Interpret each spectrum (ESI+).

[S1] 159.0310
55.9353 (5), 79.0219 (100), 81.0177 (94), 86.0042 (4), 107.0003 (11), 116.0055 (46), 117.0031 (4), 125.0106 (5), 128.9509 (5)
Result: No annotation. RT = 1.5 min

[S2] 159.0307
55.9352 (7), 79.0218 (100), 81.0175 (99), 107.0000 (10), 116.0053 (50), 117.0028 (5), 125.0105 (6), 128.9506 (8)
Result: No confident match or formula. RT = 1.6 min

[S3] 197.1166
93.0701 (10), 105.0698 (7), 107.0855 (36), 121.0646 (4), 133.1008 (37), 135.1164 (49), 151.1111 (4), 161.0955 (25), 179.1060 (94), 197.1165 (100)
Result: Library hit: Loliolide; C11H16O3; [M+H]+; CC1(C)CC(O)CC2(C)OC(=O)C=C12. Compound class: Organoheterocyclic compounds / Benzofurans. RT = 1.6 min.
Peak assignments: 93.0701: C7H9+ loss of C4H8O3; 105.0698: C8H9+ loss of C3H8O3; 107.0855: C8H11+ loss of C3H6O3; 121.0646: C8H9O+ loss of C3H8O2; 133.1008: C10H13+ loss of CH2O2 + H2O; 135.1164: C10H15+ loss of CH2O3; 151.1111: C10H15O+ loss of CH2O2; 161.0955: C11H13O+ loss of 2 H2O; 179.1060: C11H15O2+ loss of H2O; 197.1165: C11H17O3+ (precursor)

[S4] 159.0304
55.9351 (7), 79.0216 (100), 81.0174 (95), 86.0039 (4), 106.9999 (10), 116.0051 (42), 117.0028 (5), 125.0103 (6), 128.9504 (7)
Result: Unassigned. RT = 1.6 min

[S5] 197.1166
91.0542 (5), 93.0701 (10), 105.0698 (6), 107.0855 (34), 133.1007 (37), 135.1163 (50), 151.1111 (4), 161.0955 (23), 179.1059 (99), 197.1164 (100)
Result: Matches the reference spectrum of Loliolide. Formula C11H16O3, ion [M+H]+, structure CC1(C)CC(O)CC2(C)OC(=O)C=C12. Compound class: Organoheterocyclic compounds / Benzofurans. RT = 1.6 min.
Peak assignments: 91.0542: C7H7+ loss of C4H10O3; 93.0701: C7H9+ loss of C4H8O3; 105.0698: C8H9+ loss of C3H8O3; 107.0855: C8H11+ loss of C3H6O3; 133.1007: C10H13+ loss of CH2O2 + H2O; 135.1163: C10H15+ loss of CH2O3; 151.1111: C10H15O+ loss of CH2O2; 161.0955: C11H13O+ loss of 2 H2O; 179.1059: C11H15O2+ loss of H2O; 197.1164: C11H17O3+ (precursor)

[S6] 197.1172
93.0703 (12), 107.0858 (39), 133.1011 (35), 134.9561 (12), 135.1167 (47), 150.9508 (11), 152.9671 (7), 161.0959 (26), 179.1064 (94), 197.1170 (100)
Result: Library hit: Loliolide; C11H16O3; [M+H]+; CC1(C)CC(O)CC2(C)OC(=O)C=C12. Regioisomers cannot be ruled out by MS2. Compound class: Organoheterocyclic compounds > Benzofurans. RT = 1.7 min.
Peak assignments: 93.0703: C7H9+ loss of C4H8O3; 107.0858: C8H11+ loss of C3H6O3; 133.1011: C10H13+ loss of CH2O2 + H2O; 135.1167: C10H15+ loss of CH2O3; 161.0959: C11H13O+ loss of 2 H2O; 179.1064: C11H15O2+ loss of H2O; 197.1170: C11H17O3+ (precursor)

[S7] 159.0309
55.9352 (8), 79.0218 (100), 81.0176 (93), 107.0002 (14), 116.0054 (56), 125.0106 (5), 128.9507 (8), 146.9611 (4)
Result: No confident match or formula. RT = 1.7 min

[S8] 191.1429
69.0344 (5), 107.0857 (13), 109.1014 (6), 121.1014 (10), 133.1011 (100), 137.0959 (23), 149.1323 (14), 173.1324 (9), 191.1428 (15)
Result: The ion is C13H19O+. RT = 1.7 min.
Peak assignments: 69.0344: C4H5O+ loss of C9H14; 107.0857: C8H11+ loss of C5H8O; 109.1014: C8H13+ loss of C5H6O; 121.1014: C9H13+ loss of C4H6O; 133.1011: C10H13+ loss of C3H6O; 137.0959: C9H13O+ loss of C4H6; 149.1323: C11H17+ loss of C2H2O; 173.1324: C13H17+ loss of H2O; 191.1428: C13H19O+ (precursor)

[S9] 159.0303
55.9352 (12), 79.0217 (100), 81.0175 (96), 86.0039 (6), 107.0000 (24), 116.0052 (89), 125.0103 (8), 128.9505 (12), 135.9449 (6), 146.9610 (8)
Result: No annotation. RT = 1.9 min

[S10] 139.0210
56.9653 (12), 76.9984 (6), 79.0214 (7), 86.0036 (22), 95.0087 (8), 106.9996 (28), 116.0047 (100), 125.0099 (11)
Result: Not annotated. RT = 1.9 min

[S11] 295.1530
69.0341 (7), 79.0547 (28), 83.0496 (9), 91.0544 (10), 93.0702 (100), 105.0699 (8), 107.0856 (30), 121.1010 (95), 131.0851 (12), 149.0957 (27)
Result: The ion is C16H23O5+. RT = 2.2 min.
Peak assignments: 69.0341: C4H5O+; 79.0547: C6H7+; 83.0496: C5H7O+; 91.0544: C7H7+; 93.0702: C7H9+; 105.0699: C8H9+ loss of C8H14O5; 107.0856: C8H11+ loss of C8H12O5; 121.1010: C9H13+ loss of C7H10O5; 131.0851: C10H11+ loss of C6H12O5; 149.0957: C10H13O+ loss of C6H10O4

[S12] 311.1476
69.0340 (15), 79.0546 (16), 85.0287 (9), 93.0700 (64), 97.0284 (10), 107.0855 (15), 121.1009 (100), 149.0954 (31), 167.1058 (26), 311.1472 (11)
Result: The ion is C16H23O6+. RT = 2.2 min.
Peak assignments: 69.0340: C4H5O+; 79.0546: C6H7+; 85.0287: C4H5O2+; 93.0700: C7H9+; 97.0284: C5H5O2+; 107.0855: C8H11+; 121.1009: C9H13+ loss of C7H10O6; 149.0954: C10H13O+ loss of C6H10O5; 311.1472: C16H23O6+ (precursor)

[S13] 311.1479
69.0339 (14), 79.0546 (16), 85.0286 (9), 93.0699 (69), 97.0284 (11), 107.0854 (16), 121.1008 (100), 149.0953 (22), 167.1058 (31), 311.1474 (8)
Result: The ion is C16H23O6+. RT = 2.2 min.
Peak assignments: 69.0339: C4H5O+; 79.0546: C6H7+; 85.0286: C4H5O2+; 93.0699: C7H9+; 97.0284: C5H5O2+; 107.0854: C8H11+; 121.1008: C9H13+ loss of C7H10O6; 311.1474: C16H23O6+ (precursor)

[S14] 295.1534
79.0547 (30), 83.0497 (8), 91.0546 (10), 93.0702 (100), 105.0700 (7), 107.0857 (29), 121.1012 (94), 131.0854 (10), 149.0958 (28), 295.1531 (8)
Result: The ion is C16H23O5+. RT = 2.3 min.
Peak assignments: 79.0547: C6H7+; 83.0497: C5H7O+; 91.0546: C7H7+; 93.0702: C7H9+; 105.0700: C8H9+ loss of C8H14O5; 107.0857: C8H11+ loss of C8H12O5; 121.1012: C9H13+ loss of C7H10O5; 131.0854: C10H11+ loss of C6H12O5; 149.0958: C10H13O+ loss of C6H10O4; 295.1531: C16H23O5+ (precursor)

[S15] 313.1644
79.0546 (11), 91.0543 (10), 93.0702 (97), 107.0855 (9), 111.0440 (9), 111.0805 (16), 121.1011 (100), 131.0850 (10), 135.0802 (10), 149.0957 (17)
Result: The ion is C16H25O6+. RT = 2.4 min.
Peak assignments: 79.0546: C6H7+; 91.0543: C7H7+; 93.0702: C7H9+; 107.0855: C8H11+; 111.0440: C6H7O2+; 111.0805: C7H11O+; 121.1011: C9H13+ loss of C7H12O6; 131.0850: C10H11+ loss of C6H14O6; 135.0802: C9H11O+ loss of C7H14O5; 149.0957: C10H13O+ loss of C6H12O5

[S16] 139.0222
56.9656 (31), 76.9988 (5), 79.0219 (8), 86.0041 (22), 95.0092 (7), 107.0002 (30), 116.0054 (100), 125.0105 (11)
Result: Unassigned. RT = 2.5 min

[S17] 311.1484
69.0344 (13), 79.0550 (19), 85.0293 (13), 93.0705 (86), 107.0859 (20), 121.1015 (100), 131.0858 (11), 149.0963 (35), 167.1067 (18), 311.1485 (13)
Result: The ion is C16H23O6+. RT = 2.5 min.
Peak assignments: 69.0344: C4H5O+; 79.0550: C6H7+; 85.0293: C4H5O2+; 93.0705: C7H9+; 107.0859: C8H11+; 121.1015: C9H13+ loss of C7H10O6; 131.0858: C10H11+ loss of C6H12O6; 149.0963: C10H13O+ loss of C6H10O5; 167.1067: C10H15O2+ loss of C6H8O4; 311.1485: C16H23O6+ (precursor)

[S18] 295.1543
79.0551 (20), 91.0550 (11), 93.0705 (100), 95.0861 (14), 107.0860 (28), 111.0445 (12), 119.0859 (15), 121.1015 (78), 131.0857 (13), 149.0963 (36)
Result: The ion is C16H23O5+. RT = 2.5 min.
Peak assignments: 79.0551: C6H7+; 91.0550: C7H7+; 93.0705: C7H9+; 95.0861: C7H11+; 107.0860: C8H11+ loss of C8H12O5; 111.0445: C6H7O2+ loss of C10H16O3; 119.0859: C9H11+ loss of C7H12O5; 121.1015: C9H13+ loss of C7H10O5; 131.0857: C10H11+ loss of C6H12O5; 149.0963: C10H13O+ loss of C6H10O4

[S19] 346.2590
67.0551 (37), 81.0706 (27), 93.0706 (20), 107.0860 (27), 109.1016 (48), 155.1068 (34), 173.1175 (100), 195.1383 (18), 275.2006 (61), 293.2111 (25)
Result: Likely formula C18H32O5 ([M+NH4]+, ion C18H36NO5+). Likely class: Fatty Acyls. RT = 2.6 min.
Peak assignments: 67.0551: C5H7+; 81.0706: C6H9+; 93.0706: C7H9+; 107.0860: C8H11+; 109.1016: C8H13+; 155.1068: C9H15O2+ loss of C9H21NO3; 173.1175: C9H17O3+ loss of C9H19NO2; 275.2006: C18H27O2+ loss of H9NO3; 293.2111: C18H29O3+ loss of 2 H2O + NH3

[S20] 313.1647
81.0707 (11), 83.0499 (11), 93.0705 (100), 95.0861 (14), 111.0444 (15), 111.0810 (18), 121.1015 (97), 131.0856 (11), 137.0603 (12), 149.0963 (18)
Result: The ion is C16H25O6+. RT = 2.6 min.
Peak assignments: 81.0707: C6H9+; 83.0499: C5H7O+; 93.0705: C7H9+; 95.0861: C7H11+; 111.0444: C6H7O2+; 111.0810: C7H11O+; 121.1015: C9H13+ loss of C7H12O6; 131.0856: C10H11+ loss of C6H14O6; 137.0603: C8H9O2+ loss of C8H16O4; 149.0963: C10H13O+ loss of C6H12O5

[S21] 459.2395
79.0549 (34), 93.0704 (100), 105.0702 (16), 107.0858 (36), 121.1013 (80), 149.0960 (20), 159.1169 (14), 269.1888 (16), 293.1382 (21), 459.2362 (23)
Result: The ion is C26H35O7+. RT = 2.6 min.
Peak assignments: 79.0549: C6H7+; 93.0704: C7H9+; 105.0702: C8H9+; 107.0858: C8H11+; 121.1013: C9H13+; 149.0960: C10H13O+; 159.1169: C12H15+; 269.1888: C19H25O+ loss of C7H10O6; 293.1382: C16H21O5+ loss of C10H14O2; 459.2362: C26H35O7+ (precursor)

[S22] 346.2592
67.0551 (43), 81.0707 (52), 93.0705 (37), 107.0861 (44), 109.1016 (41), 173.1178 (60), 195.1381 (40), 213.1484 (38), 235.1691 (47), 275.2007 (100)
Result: Likely formula C18H32O5 ([M+NH4]+, ion C18H36NO5+). Likely class: Fatty Acyls. RT = 2.6 min.
Peak assignments: 67.0551: C5H7+; 81.0707: C6H9+; 93.0705: C7H9+; 107.0861: C8H11+; 109.1016: C8H13+; 173.1178: C9H17O3+ loss of C9H19NO2; 213.1484: C12H21O3+ loss of C6H15NO2; 235.1691: C15H23O2+ loss of C3H13NO3; 275.2007: C18H27O2+ loss of H9NO3

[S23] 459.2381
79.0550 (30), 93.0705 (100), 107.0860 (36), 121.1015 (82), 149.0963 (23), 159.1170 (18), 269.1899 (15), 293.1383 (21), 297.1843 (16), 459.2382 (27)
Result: The ion is C26H35O7+. RT = 2.6 min.
Peak assignments: 79.0550: C6H7+; 93.0705: C7H9+; 107.0860: C8H11+; 121.1015: C9H13+; 149.0963: C10H13O+; 159.1170: C12H15+; 269.1899: C19H25O+ loss of C7H10O6; 293.1383: C16H21O5+ loss of C10H14O2; 297.1843: C20H25O2+ loss of C6H10O5; 459.2382: C26H35O7+ (precursor)

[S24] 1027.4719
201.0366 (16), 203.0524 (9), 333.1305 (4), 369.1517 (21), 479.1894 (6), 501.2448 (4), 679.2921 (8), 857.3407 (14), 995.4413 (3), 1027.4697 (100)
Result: Likely formula C48H76O22 ([M+Na]+, ion C48H76NaO22+). RT = 2.7 min.
Peak assignments: 201.0366: C6H10NaO6+; 203.0524: C6H12NaO6+; 679.2921: C32H48NaO14+; 1027.4697: C48H76NaO22+ (precursor)

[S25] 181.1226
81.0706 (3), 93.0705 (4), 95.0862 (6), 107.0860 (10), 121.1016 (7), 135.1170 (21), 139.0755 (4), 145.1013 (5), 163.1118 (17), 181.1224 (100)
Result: Level 2: Dihydroactinidiolide | C11H16O2 | [M+H]+ | CC1(C)CCCC2(C)OC(=O)C=C12. Class: Benzofurans. RT = 2.8 min.
Peak assignments: 81.0706: C6H9+ loss of C5H8O2; 93.0705: C7H9+ loss of C4H8O2; 95.0862: C7H11+ loss of C4H6O2; 107.0860: C8H11+ loss of C3H6O2; 121.1016: C9H13+ loss of C2H4O2; 135.1170: C10H15+ loss of CH2O2; 139.0755: C8H11O2+ loss of C3H6; 145.1013: C11H13+ loss of 2 H2O; 163.1118: C11H15O+ loss of H2O; 181.1224: C11H17O2+ (precursor)

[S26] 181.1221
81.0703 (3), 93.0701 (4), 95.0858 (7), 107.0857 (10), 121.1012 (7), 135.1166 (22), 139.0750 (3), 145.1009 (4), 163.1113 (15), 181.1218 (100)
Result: C11H16O2, seen as [M+H]+. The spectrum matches Dihydroactinidiolide, CC1(C)CCCC2(C)OC(=O)C=C12 (MSI level 2). Isomers are not excluded. (Benzofurans). RT = 2.8 min.
Peak assignments: 81.0703: C6H9+ loss of C5H8O2; 93.0701: C7H9+ loss of C4H8O2; 95.0858: C7H11+ loss of C4H6O2; 107.0857: C8H11+ loss of C3H6O2; 121.1012: C9H13+ loss of C2H4O2; 135.1166: C10H15+ loss of CH2O2; 139.0750: C8H11O2+ loss of C3H6; 145.1009: C11H13+ loss of 2 H2O; 163.1113: C11H15O+ loss of H2O; 181.1218: C11H17O2+ (precursor)

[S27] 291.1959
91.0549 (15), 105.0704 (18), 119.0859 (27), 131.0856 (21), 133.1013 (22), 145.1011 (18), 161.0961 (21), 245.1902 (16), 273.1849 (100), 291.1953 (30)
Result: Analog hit: Prostaglandin A1 | CCCCCC(O)C=CC1C=CC(=O)C1CCCCCCC(=O)O | [M+H-H2O]+ | delta -28.0313 | -C2H4. Ion formula C18H27O3+. The formula is firmer than the structure. RT = 2.8 min.
Peak assignments: 91.0549: C7H7+; 105.0704: C8H9+ loss of C10H18O3; 119.0859: C9H11+ loss of C9H16O3; 131.0856: C10H11+ loss of C8H16O3; 133.1013: C10H13+ loss of C8H14O3; 145.1011: C11H13+ loss of C7H14O3; 161.0961: C11H13O+ loss of C7H14O2; 245.1902: C17H25O+ loss of CH2O2; 273.1849: C18H25O2+ loss of H2O; 291.1953: C18H27O3+ (precursor)

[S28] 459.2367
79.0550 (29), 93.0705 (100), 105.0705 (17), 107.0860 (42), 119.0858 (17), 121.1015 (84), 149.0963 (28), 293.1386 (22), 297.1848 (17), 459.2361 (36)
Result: The ion is C26H35O7+. RT = 2.9 min.
Peak assignments: 79.0550: C6H7+; 93.0705: C7H9+; 105.0705: C8H9+; 107.0860: C8H11+; 119.0858: C9H11+; 121.1015: C9H13+; 149.0963: C10H13O+; 293.1386: C16H21O5+ loss of C10H14O2; 297.1848: C20H25O2+ loss of C6H10O5; 459.2361: C26H35O7+ (precursor)

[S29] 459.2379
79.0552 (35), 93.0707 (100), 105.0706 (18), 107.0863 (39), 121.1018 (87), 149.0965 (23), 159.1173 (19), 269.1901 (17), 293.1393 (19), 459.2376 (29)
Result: The ion is C26H35O7+. RT = 3.0 min.
Peak assignments: 79.0552: C6H7+; 93.0707: C7H9+; 105.0706: C8H9+; 107.0863: C8H11+; 121.1018: C9H13+; 149.0965: C10H13O+; 159.1173: C12H15+; 269.1901: C19H25O+ loss of C7H10O6; 293.1393: C16H21O5+ loss of C10H14O2; 459.2376: C26H35O7+ (precursor)

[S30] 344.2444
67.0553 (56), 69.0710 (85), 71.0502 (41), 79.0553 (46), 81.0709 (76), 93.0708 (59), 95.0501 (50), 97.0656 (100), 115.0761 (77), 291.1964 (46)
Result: Likely formula C18H30O5 ([M+NH4]+, ion C18H34NO5+). RT = 3.0 min.
Peak assignments: 67.0553: C5H7+; 69.0710: C5H9+; 71.0502: C4H7O+; 79.0553: C6H7+; 81.0709: C6H9+; 93.0708: C7H9+; 95.0501: C6H7O+; 97.0656: C6H9O+; 115.0761: C6H11O2+; 291.1964: C18H27O3+ loss of 2 H2O + NH3

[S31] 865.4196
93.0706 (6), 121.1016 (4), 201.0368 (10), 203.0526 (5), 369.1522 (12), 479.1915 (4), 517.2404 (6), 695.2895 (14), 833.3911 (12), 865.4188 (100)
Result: Likely formula C42H66O17 ([M+Na]+, ion C42H66NaO17+). RT = 3.0 min.
Peak assignments: 93.0706: C7H9+; 121.1016: C9H13+; 201.0368: C6H10NaO6+; 203.0526: C6H12NaO6+; 369.1522: C16H26NaO8+; 517.2404: C26H38NaO9+; 833.3911: C41H62NaO16+ loss of CH4O; 865.4188: C42H66NaO17+ (precursor)

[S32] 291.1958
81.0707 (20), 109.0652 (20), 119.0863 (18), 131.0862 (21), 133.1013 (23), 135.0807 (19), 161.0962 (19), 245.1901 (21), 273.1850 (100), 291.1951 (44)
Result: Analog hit: Prostaglandin A1 | CCCCCC(O)C=CC1C=CC(=O)C1CCCCCCC(=O)O | [M+H-H2O]+ | delta -28.0313 | -C2H4. Ion formula C18H27O3+. The formula is firmer than the structure. Possibly an in-source product of S30. RT = 3.0 min.
Peak assignments: 81.0707: C6H9+; 109.0652: C7H9O+ loss of C11H18O2; 119.0863: C9H11+ loss of C9H16O3; 131.0862: C10H11+ loss of C8H16O3; 133.1013: C10H13+ loss of C8H14O3; 135.0807: C9H11O+ loss of C9H16O2; 161.0962: C11H13O+ loss of C7H14O2; 245.1901: C17H25O+ loss of CH2O2; 273.1850: C18H25O2+ loss of H2O; 291.1951: C18H27O3+ (precursor)

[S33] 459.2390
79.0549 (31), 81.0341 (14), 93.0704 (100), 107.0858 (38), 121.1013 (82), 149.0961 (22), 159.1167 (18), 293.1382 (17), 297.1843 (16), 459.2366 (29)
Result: The ion is C26H35O7+. RT = 3.0 min.
Peak assignments: 79.0549: C6H7+; 81.0341: C5H5O+; 93.0704: C7H9+; 107.0858: C8H11+; 121.1013: C9H13+; 149.0961: C10H13O+; 159.1167: C12H15+; 293.1382: C16H21O5+ loss of C10H14O2; 297.1843: C20H25O2+ loss of C6H10O5; 459.2366: C26H35O7+ (precursor)

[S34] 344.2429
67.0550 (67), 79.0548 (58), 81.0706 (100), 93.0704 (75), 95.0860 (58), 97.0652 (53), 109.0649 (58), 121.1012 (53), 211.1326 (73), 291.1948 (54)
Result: Likely formula C18H30O5 ([M+NH4]+, ion C18H34NO5+). RT = 3.0 min.
Peak assignments: 67.0550: C5H7+; 79.0548: C6H7+; 81.0706: C6H9+; 93.0704: C7H9+; 95.0860: C7H11+; 97.0652: C6H9O+; 109.0649: C7H9O+; 121.1012: C9H13+; 211.1326: C12H19O3+ loss of C6H15NO2; 291.1948: C18H27O3+ loss of 2 H2O + NH3

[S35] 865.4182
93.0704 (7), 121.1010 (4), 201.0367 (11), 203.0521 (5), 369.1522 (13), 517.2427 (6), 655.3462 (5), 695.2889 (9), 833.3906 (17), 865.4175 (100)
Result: Likely formula C42H66O17 ([M+Na]+, ion C42H66NaO17+). RT = 3.0 min.
Peak assignments: 93.0704: C7H9+; 121.1010: C9H13+; 201.0367: C6H10NaO6+; 203.0521: C6H12NaO6+; 369.1522: C16H26NaO8+; 655.3462: C35H52NaO10+; 833.3906: C41H62NaO16+ loss of CH4O; 865.4175: C42H66NaO17+ (precursor)

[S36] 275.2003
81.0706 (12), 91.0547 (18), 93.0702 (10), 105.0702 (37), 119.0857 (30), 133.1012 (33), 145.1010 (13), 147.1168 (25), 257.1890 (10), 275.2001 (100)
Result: The ion is C18H27O2+. Likely class: Fatty Acyls. RT = 3.1 min.
Peak assignments: 81.0706: C6H9+ loss of C12H18O2; 91.0547: C7H7+ loss of C11H20O2; 93.0702: C7H9+ loss of C11H18O2; 105.0702: C8H9+ loss of C10H18O2; 119.0857: C9H11+ loss of C9H16O2; 133.1012: C10H13+ loss of C8H14O2; 145.1010: C11H13+ loss of C7H14O2; 147.1168: C11H15+ loss of C7H12O2; 257.1890: C18H25O+ loss of H2O; 275.2001: C18H27O2+ (precursor)

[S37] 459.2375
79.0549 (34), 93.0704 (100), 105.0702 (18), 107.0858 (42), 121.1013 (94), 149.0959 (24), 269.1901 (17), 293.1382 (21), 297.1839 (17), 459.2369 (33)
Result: The ion is C26H35O7+. RT = 3.1 min.
Peak assignments: 79.0549: C6H7+; 93.0704: C7H9+; 105.0702: C8H9+; 107.0858: C8H11+; 121.1013: C9H13+; 149.0959: C10H13O+; 269.1901: C19H25O+ loss of C7H10O6; 293.1382: C16H21O5+ loss of C10H14O2; 297.1839: C20H25O2+ loss of C6H10O5; 459.2369: C26H35O7+ (precursor)

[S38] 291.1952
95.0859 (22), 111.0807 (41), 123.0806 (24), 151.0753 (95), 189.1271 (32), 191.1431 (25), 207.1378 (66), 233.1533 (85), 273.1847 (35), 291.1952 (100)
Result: The ion is C18H27O3+. RT = 3.1 min.
Peak assignments: 95.0859: C7H11+ loss of C11H16O3; 111.0807: C7H11O+ loss of C11H16O2; 123.0806: C8H11O+ loss of C10H16O2; 151.0753: C9H11O2+ loss of C9H16O; 189.1271: C13H17O+ loss of C5H10O2; 191.1431: C13H19O+ loss of C5H8O2; 207.1378: C13H19O2+ loss of C5H8O; 233.1533: C15H21O2+ loss of C3H6O; 273.1847: C18H25O2+ loss of H2O; 291.1952: C18H27O3+ (precursor)

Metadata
Source: Ichnocarpus frutescens
Mass spectrometer: Q Exactive
Study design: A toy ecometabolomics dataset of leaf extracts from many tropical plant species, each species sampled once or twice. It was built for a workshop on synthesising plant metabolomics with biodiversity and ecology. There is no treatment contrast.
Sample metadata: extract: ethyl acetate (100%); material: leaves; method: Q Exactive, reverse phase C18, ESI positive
Study: sdiv ecometabolomics toydataset
